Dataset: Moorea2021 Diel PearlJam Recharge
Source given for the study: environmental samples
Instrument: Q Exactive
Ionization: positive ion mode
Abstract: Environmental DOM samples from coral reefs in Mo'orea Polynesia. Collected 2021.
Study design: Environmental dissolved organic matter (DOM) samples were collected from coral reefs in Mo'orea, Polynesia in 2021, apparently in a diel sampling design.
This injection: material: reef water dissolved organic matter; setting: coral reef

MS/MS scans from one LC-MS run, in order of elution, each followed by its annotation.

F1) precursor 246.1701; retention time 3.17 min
100.076 100 C5H10NO+
183.102 53 C10H15O3+
114.091 34 C6H12NO+
165.091 17 C10H13O2+
128.071 15 C6H10NO2+
201.159 9
204.123 9 C9H18NO4+
211.096 8
154.086 8
125.060 8 C7H9O2+
200.128 7 C10H18NO3+
193.086 5
101.060 5 C5H9O2+
85.029 5 C4H5O2+
228.121 5
82.065 5 C5H8N+
108.081 4
137.097 4
142.087 4
214.108 3
123.081 3
111.045 3
229.108 3
192.103 3
210.114 3
168.103 3
150.092 3
196.098 3
110.097 3
83.050 3
109.065 3
170.082 3
172.098 3
211.061 3
86.060 2
182.155 2
Identity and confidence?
Ion formula C12H24NO4+; adduct and structure open. Estimated probability 1.00.

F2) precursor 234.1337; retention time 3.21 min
104.071 100 C4H10NO2+
217.107 46 C10H17O5+
173.081 21 C8H13O4+
155.071 15 C8H11O3+
216.123 14 C10H18NO4+
111.044 13 C6H7O2+
202.107 11 C9H16NO4+
184.097 9 C9H14NO3+
199.097 8 C10H15O4+
181.086 7 C10H13O3+
130.050 6 C5H8NO3+
85.065 6 C5H9O+
88.040 6 C3H6NO2+
124.076 5 C7H10NO+
198.113 5 C10H16NO3+
103.039 4 C4H7O3+
139.075 4 C8H11O2+
153.091 4 C9H13O2+
216.102 4
87.044 4
83.049 3
116.034 3
103.075 3
174.113 3
97.065 3
90.055 3
113.060 3
142.087 3
99.044 2
95.049 2
141.055 2
125.060 2
206.118 2
160.112 2
135.081 2
157.086 2
Annotation?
Likely formula C10H19NO5 ([M+H]+, ion C10H20NO5+). Class: Carboxylic acids and derivatives. Estimated probability 0.98.
Possible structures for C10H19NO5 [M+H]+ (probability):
- 43% Methyl pantothenate, COC(=O)CCNC(=O)C(O)C(C)(C)CO
- 57% none of these

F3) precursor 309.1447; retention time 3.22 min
309.144 100 C15H21N2O5+ precursor
265.155 64 C14H21N2O3+
247.144 36 C14H19N2O2+
291.134 29 C15H19N2O4+
230.118 22 C14H16NO2+
277.119 18 C14H17N2O4+
202.123 15 C13H16NO+
291.098 15
263.139 14 C14H19N2O3+
292.118 12 C15H18NO5+
162.091 11 C10H12NO+
248.128 10 C14H18NO3+
160.076 10 C10H10NO+
231.114 8 C13H15N2O2+
218.118 8 C13H16NO2+
246.114 7
204.138 7 C13H18NO+
259.108 7 C14H15N2O3+
177.103 6 C10H13N2O+
291.169 6
219.149 6 C13H19N2O+
264.124 6 C14H18NO4+
245.128 5 C14H17N2O2+
292.083 5
273.121 5
151.087 4 C8H11N2O+
124.075 4 C7H10NO+
134.060 4 C8H8NO+
249.124 4 C13H17N2O3+
204.102 4 C12H14NO2+
148.076 4 C9H10NO+
246.076 3 C13H12NO4+
174.091 3 C11H12NO+
154.050 3 C7H8NO3+
175.075 3 C11H11O2+
235.109 3
What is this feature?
Ion formula C15H21N2O5+; adduct and structure open. Estimated probability 1.00.

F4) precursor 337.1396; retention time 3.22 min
337.139 100 C16H21N2O6+ precursor
319.129 34 C16H19N2O5+
301.118 25 C16H17N2O4+
305.114 12 C15H17N2O5+
319.166 9
166.050 8 C8H8NO3+
138.092 8 C8H12NO+
291.135 6 C15H19N2O4+
277.119 6 C14H17N2O4+
320.117 5
275.140 4 C15H19N2O3+
287.103 4 C15H15N2O4+
169.050 4 C8H9O4+
86.060 3 C4H8NO+
274.107 3 C15H16NO4+
292.119 3 C15H18NO5+
152.070 3 C8H10NO2+
110.060 3 C6H8NO+
174.092 3 C11H12NO+
122.060 3 C7H8NO+
261.125 3 C14H17N2O3+
305.146 3
319.091 3
301.149 3
259.108 3 C14H15N2O3+
273.122 3
181.086 3 C10H13O3+
260.090 3
185.096 3 C13H13O+
230.118 3 C14H16NO2+
188.107 3 C12H14NO+
293.149 3 C15H21N2O4+
124.076 3 C7H10NO+
202.107 3
203.105 2
173.096 2 C12H13O+
What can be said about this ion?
Ion formula probably C16H21N2O6+. Estimated probability 0.76.

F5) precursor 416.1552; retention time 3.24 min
114.091 100
371.266 57
381.118 47 C18H21O9+
363.108 43 C18H19O8+
241.155 40
303.155 38
335.113 34 C17H19O7+
275.160 34
317.102 23 C17H17O6+
399.132 23
353.125 20 C17H21O8+
345.097 18 C18H17O7+
289.108 17 C16H17O5+
317.139 13
363.146 12
224.130 12
307.118 11 C16H19O6+
271.096 11 C16H15O4+
275.091 11 C15H15O5+
231.102 10 C14H15O3+
96.081 10
243.102 9 C15H15O3+
257.117 9 C16H17O3+
381.081 9
381.158 9
257.081 9 C15H13O4+
345.134 9
201.091 9 C13H13O2+
247.097 9 C14H15O4+
215.107 9 C14H15O2+
227.107 9 C15H15O2+
353.087 9 C16H17O9+
321.099 8
303.088 8 C16H15O6+
206.117 8 C12H16NO2+
229.124 8
What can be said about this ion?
Ion formula C18H26NO10+; adduct and structure open. Estimated probability 1.00.
